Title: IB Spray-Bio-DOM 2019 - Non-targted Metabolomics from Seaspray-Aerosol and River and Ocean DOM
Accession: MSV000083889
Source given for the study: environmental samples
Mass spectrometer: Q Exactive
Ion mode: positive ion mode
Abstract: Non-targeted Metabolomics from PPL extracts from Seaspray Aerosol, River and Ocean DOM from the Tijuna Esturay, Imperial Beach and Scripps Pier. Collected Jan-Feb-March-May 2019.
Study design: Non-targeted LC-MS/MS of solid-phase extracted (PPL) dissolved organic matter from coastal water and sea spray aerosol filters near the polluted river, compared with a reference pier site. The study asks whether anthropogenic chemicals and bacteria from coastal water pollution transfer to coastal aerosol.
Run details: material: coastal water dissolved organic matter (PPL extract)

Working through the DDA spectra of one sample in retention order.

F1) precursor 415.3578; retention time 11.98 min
(151.076 999) [C9H11O2+]; (397.347 715) [C28H45O+ loss of H2O]; (177.091 347) [C11H13O2+]; (379.337 311) [C28H43+ loss of 2 H2O]; (119.086 277) [C9H11+]; (191.107 266) [C12H15O2+]; (95.086 209) [C7H11+]; (109.101 192) [C8H13+]; (171.117 184) [C13H15+]; (205.123 173) [C13H17O2+]; (111.081 157) [C7H11O+]; (147.117 154) [C11H15+]; (415.359 144) [C28H47O2+ precursor]; (137.096 141) [C9H13O+]; (289.253 114) [C20H33O+]; (135.117 112) [C10H15+]; (133.101 109); (81.070 101) [C6H9+]
ID: Ion formula C28H47O2+; adduct and structure open. Confidence 1.00.

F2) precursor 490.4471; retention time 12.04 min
(103.039 999) [C4H7O3+]; (103.076 515) [C5H11O2+]; (87.044 179) [C4H7O2+]; (119.070 144) [C5H11O3+]; (107.070 140) [C4H11O3+]; (89.060 110); (221.138 76); (147.066 75) [C6H11O4+]; (165.076 57) [C6H13O5+]
ID: C28H60NO5+; most likely C28H56O5 as [M+NH4]+. No structure assigned. Likely class: Carboxylic acids and derivatives. Confidence 0.96.

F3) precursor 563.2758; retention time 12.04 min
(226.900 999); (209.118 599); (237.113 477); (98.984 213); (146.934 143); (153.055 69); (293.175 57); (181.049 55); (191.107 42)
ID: Unknown.

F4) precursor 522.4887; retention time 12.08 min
(264.269 999) [C18H34N+]; (252.269 214) [C17H34N+]; (282.279 80) [C18H36NO+]; (504.479 59) [C33H62NO2+ loss of H2O]; (82.065 43) [C5H8N+]
ID: [M+H]+ of Cer 18:1;O2/15:1, C33H63NO3 (rule-based lipid annotation).

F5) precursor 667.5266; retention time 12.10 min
(120.066 999) [C4H10NO3+]; (159.077 825) [C6H11N2O3+]; (311.295 439) [C20H39O2+]; (312.298 390); (308.259 331) [C19H34NO2+]; (409.307 302) [C23H41N2O4+]; (102.055 239) [C4H8NO2+]; (427.318 212) [C23H43N2O5+]; (280.264 173) [C18H34NO+]; (649.515 138) [C38H69N2O6+ loss of H2O]; (130.050 137) [C5H8NO3+]; (81.070 120) [C6H9+]; (95.086 118) [C7H11+]; (97.101 114) [C7H13+]; (109.101 102) [C8H13+]; (251.237 96) [C17H31O+]; (233.227 90) [C17H29+]; (342.264 81) [C19H36NO4+]
ID: C38H71N2O7+; most likely C38H70N2O7 as [M+H]+. No structure assigned. Likely class: Carboxylic acids and derivatives. Confidence 0.99.

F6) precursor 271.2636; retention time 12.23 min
(271.264 999) [C17H35O2+ precursor]; (103.075 312) [C5H11O2+]; (95.086 187) [C7H11+]; (97.101 173) [C7H13+]; (117.091 151) [C6H13O2+]; (85.101 134) [C6H13+]; (109.102 122) [C8H13+]; (93.070 115) [C7H9+]; (111.081 114) [C7H11O+]; (123.081 96); (81.070 89) [C6H9+]; (109.066 84); (107.086 82) [C8H11+]; (83.086 80) [C6H11+]; (105.071 77); (235.134 75); (119.086 75); (147.117 75)
ID: C17H35O2+; most likely C17H34O2 as [M+H]+. No structure assigned. Confidence 1.00.

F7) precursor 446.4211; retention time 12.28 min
(103.039 999) [C4H7O3+]; (121.050 237) [C4H9O4+]; (177.112 203); (131.107 76) [C7H15O2+]; (429.393 41) [C26H53O4+ loss of NH3]
ID: Ion formula C26H56NO4+; adduct and structure open. Confidence 1.00.

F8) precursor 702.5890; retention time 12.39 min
(522.525 999) [C34H68NO2+]; (540.536 235) [C34H70NO3+]; (312.326 233) [C20H42NO+]; (228.233 186) [C14H30NO+]; (294.316 132) [C20H40N+]; (95.086 107) [C7H11+]; (81.070 93) [C6H9+]; (284.295 90) [C18H38NO+]; (266.284 77) [C18H36N+]; (109.101 67) [C8H13+]; (256.264 63) [C16H34NO+]; (504.515 47) [C34H66NO+]; (83.086 45) [C6H11+]; (340.357 43) [C22H46NO+]
ID: Ion formula C40H80NO8+; adduct and structure open. Likely class: Sphingolipids. Confidence 1.00.
